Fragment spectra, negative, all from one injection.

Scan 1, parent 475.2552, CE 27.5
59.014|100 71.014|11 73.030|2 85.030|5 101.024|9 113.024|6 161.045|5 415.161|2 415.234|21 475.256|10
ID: Fragments: 415.234 C21H35O8-, 71.014 C3H3O2-, 59.014 C2H3O2-. Ion formula C23H39O10-; adduct and structure open. Confidence 0.99.

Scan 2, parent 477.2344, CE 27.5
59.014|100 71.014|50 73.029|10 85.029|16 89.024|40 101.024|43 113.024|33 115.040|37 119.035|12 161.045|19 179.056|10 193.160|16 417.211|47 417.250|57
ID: Fragment formulas: 101.024 C4H5O3-, 89.024 C3H5O3-, 71.014 C3H3O2-, 59.014 C2H3O2-. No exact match. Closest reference: Geranyl 6-O-alpha-L-arabinofuranosyl-beta-D-glucopyranoside, CC(C)=CCCC(C)=CCOC1OC(COC2OC(CO)C(O)C2O)C(O)C(O)C1O ([M-H]- 447.2236), shifted by +30.0106 (+CH2O). Ion C22H37O11-, neutral C22H38O11. Treat the relationship as a lead only.

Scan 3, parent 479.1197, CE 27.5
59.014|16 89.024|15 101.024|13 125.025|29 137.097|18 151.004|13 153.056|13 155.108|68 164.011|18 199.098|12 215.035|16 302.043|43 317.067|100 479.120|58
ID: Peaks explained: 317.067 C16H13O7-, 155.108 C9H15O2-, 137.097 C9H13O-, 125.025 C6H5O3-. C22H23O12-; most likely C22H24O12 as [M-H]-. No structure assigned. Confidence 1.00.
Candidates for C22H24O12 [M-H]-, with the chance of each: COc1cc(C2Oc3cc(O)cc(O)c3C=C2OC2OC(CO)C(O)C(O)C2O)cc(O)c1O (6%); COc1c(O)cc(C2CC(=O)c3c(cc(O)cc3OC3OC(CO)C(O)C(O)C3O)O2)cc1O (in silico) (5%); COc1c(O)cc(C2CC(=O)c3c(O)cc(O)cc3O2)cc1OC1OC(CO)C(O)C(O)C1O (in silico) (4%); COc1c(O)cc(C2Oc3cc(O)cc(O)c3C=C2OC2OC(CO)C(O)C(O)C2O)cc1O (4%); other (81%)

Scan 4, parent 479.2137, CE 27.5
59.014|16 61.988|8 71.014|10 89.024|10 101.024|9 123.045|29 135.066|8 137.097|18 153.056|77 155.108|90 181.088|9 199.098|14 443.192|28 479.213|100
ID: Ion formula C21H35O12-; adduct and structure open. Confidence 0.90.

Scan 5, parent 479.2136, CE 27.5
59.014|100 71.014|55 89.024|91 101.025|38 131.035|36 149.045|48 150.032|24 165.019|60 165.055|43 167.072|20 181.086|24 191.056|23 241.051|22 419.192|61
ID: Ion formula C21H35O12-; adduct and structure open. Confidence 0.91.

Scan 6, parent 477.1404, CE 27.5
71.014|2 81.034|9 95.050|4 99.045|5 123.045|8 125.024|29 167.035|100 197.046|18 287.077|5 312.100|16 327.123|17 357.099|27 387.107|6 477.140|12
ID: Main product ions: 357.099 C19H17O7-, 197.046 C9H9O5-, 167.035 C8H7O4-, 125.024 C6H5O3-. C23H25O11-; most likely C23H26O11 as [M-H]-. No structure assigned. Confidence 0.95.

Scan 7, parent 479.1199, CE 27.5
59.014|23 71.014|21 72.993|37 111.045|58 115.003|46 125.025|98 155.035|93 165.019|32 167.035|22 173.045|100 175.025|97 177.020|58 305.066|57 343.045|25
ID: C22H23O12-; most likely C22H24O12 as [M-H]-. No structure assigned. Confidence 0.98.

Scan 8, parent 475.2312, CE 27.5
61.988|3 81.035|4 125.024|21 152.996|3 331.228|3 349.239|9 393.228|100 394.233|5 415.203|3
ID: No annotation.

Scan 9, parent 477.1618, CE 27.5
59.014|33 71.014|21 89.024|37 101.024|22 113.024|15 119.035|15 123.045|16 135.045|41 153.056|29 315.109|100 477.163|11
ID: Fragments: 315.109 C14H19O8-, 135.045 C8H7O2-, 89.024 C3H5O3-. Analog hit: Hydroxytyrosol 1-O-glucoside | OCC1OC(OCCc2ccc(O)c(O)c2)C(O)C(O)C1O | [M-H]- | delta +162.0528 | +C6H10O5. That gives C20H30O13 ([M-H]-). The formula is firmer than the structure.

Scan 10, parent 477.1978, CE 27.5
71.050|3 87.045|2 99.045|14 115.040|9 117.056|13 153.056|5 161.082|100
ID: Main product ions: 161.082 C7H13O4-, 99.045 C5H7O2-. Ion formula C21H33O12-; adduct and structure open. Confidence 0.95.

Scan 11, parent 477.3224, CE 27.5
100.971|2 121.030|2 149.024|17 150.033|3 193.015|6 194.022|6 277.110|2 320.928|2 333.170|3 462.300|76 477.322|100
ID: C28H45O6-; most likely C28H46O6 as [M-H]-. No structure assigned. Class: Cinnamic acids and derivatives. Confidence 0.98.

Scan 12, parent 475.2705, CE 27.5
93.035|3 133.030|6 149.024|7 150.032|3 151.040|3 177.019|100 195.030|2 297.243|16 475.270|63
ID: Best ion formula, uncertain: C27H39O7-. Confidence 0.89.

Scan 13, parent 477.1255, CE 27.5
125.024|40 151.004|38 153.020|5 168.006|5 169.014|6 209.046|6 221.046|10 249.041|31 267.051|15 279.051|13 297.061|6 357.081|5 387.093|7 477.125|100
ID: C19H25O14-; most likely C19H26O14 as [M-H]-. No structure assigned. Confidence 0.99.

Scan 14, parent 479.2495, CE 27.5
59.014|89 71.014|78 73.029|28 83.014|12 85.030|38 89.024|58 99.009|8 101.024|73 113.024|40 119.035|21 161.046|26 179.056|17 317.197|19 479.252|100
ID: Ion formula C22H39O11-; adduct and structure open. Confidence 1.00.

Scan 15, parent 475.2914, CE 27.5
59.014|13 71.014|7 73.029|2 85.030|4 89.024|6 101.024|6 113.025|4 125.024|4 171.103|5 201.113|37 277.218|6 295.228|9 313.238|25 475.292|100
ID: Best ion formula, uncertain: C24H43O9-. Confidence 0.84.

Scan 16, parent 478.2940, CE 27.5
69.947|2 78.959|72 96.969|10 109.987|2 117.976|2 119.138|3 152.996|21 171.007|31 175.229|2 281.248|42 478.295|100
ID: Assigned ions: 281.248 C18H33O2-, 78.959 O3P-. C23H45NO7P-; most likely C23H46NO7P as [M-H]-. No structure assigned. Confidence 0.95.
Candidates for C23H46NO7P [M-H]-, with the chance of each: GP-NAE 18:1, CCCCCCCCC=CCCCCCCCC(=O)NCCOP(=O)(O)OCC(O)CO (49%); CCCCCCCCC=CCCCCCCCC(=O)C(CN)OP(=O)(O)OCC(O)CO (8%); other (43%)

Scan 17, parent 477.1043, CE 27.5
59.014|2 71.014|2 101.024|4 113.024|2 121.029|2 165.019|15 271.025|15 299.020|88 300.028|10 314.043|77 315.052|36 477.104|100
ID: Fragment formulas: 315.052 C16H11O7-, 165.019 C8H5O4-. Rhamnetin 3-galactoside, C22H22O12, [M-H]-, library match (level 2). SMILES COc1cc(O)c2c(=O)c(OC3OC(CO)C(O)C(O)C3O)c(-c3ccc(O)c(O)c3)oc2c1 No standard was run, so an isomer is possible. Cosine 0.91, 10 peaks.

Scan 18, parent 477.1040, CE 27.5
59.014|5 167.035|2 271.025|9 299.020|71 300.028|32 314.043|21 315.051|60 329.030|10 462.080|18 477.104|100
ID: Peaks explained: 329.030 C16H9O8-, 315.051 C16H11O7-. [M-H]- of C22H22O12: Rhamnetin 3-galactoside, COc1cc(O)c2c(=O)c(OC3OC(CO)C(O)C(O)C3O)c(-c3ccc(O)c(O)c3)oc2c1, or an isomer much like it. Confidence 0.95.
Candidates for C22H22O12 [M-H]-, with the chance of each: Rhamnetin 3-galactoside, COc1cc(O)c2c(=O)c(OC3OC(CO)C(O)C(O)C3O)c(-c3ccc(O)c(O)c3)oc2c1 (46%); Azaleatin 3-O-glucoside, COc1cc(O)cc2oc(-c3ccc(O)c(O)c3)c(OC3OC(CO)C(O)C(O)C3O)c(=O)c12 (3%); other (51%)

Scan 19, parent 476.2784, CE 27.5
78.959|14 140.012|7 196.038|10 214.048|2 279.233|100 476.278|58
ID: Fragment formulas: 279.233 C18H31O2-, 196.038 C5H11NO5P-, 140.012 C2H7NO4P-, 78.959 O3P-. Level 3: LPE 18:2 | C23H44NO7P | [M-H]-.

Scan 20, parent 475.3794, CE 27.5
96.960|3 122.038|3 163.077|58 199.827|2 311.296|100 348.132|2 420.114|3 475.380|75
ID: Ion formula C30H51O4-; adduct and structure open. Confidence 1.00.

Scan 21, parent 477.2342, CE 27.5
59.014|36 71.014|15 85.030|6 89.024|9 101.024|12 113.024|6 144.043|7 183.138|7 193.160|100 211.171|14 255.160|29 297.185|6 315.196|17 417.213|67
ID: Ion formula C22H37O11-; adduct and structure open. Confidence 0.99.

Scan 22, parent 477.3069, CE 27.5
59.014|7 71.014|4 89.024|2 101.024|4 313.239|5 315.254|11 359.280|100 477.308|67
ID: Best ion formula, uncertain: C24H45O9-. Confidence 0.83.
Candidates for C24H46O9 [M-H]-, with the chance of each: CC(C(=O)O)C(CCCCCCCCCCCC(C)(C)O)OC1OC(CO)C(O)C(O)C1O (17%); CCCCCCCCC(O)C(O)CCCCCCCC(=O)OC1OC(CO)C(O)C(O)C1O (4%); CCCCCCCCC(O)C(O)CCCCCCCC(=O)OCC(=O)C(O)C(O)C(O)CO (4%); other (75%)

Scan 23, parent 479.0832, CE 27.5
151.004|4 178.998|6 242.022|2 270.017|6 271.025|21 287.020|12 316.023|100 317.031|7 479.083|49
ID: Neutral formula C21H20O13 ([M-H]-); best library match Myricetin-3-O-galactoside, SMILES O=c1c(OC2OC(CO)C(O)C(O)C2O)c(-c2cc(O)c(O)c(O)c2)oc2cc(O)cc(O)c12. Regioisomers cannot be ruled out by MS2. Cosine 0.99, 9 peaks.

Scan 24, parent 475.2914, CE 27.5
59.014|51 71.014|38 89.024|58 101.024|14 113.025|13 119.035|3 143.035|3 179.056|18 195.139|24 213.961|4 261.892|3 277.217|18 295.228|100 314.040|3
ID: Best ion formula, uncertain: C24H43O9-. Confidence 0.68.

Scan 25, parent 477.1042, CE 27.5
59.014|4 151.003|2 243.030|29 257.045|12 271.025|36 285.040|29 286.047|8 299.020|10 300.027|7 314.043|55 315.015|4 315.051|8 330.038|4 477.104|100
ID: Neutral formula C22H22O12 ([M-H]-); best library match Isorhamnetin-3-O-glucoside, SMILES OC1C(O)C(CO)OC(Oc2c(-c3ccc(O)c(OC)c3)oc3cc(O)cc(O)c3c2=O)C1O. A positional isomer or stereoisomer could give the same spectrum. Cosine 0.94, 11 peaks.

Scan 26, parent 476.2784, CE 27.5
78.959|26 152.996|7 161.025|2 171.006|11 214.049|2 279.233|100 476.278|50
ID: lysophosphatidylethanolamine; LPE 18:2; C23H44NO7P; [M-H]-. The chain is known only by its carbons and double bonds.

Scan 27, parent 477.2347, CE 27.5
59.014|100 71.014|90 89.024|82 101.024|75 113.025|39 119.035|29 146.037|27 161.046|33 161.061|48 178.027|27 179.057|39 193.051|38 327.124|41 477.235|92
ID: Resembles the [M-H]- spectrum of Geranyl 6-O-alpha-L-arabinofuranosyl-beta-D-glucopyranoside (CC(C)=CCCC(C)=CCOC1OC(COC2OC(CO)C(O)C2O)C(O)C(O)C1O, m/z 447.2236); the precursor differs by +CH2O. Ion C22H37O11-, neutral C22H38O11. Treat the relationship as a lead only.

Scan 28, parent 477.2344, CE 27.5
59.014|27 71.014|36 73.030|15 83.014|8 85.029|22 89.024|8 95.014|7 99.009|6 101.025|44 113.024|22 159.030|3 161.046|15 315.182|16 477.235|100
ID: Assigned ions: 315.182 C16H27O6-, 113.024 C5H5O3-, 101.025 C4H5O3-, 85.029 C4H5O2-, 71.014 C3H3O2-, 59.014 C2H3O2-. Ion formula C22H37O11-; adduct and structure open. Confidence 1.00.

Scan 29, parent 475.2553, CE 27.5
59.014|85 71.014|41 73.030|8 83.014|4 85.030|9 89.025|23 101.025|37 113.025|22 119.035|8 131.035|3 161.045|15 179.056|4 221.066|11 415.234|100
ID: Ion formula C23H39O10-; adduct and structure open. Confidence 0.99.

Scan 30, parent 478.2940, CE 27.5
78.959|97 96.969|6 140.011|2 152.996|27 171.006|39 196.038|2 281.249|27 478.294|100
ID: lysophosphatidylethanolamine; LPE 18:1; C23H46NO7P; [M-H]-.

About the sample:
Organism listed for the study: Taxus wallichiana var. chinensis
MS platform: Q Exactive
Study: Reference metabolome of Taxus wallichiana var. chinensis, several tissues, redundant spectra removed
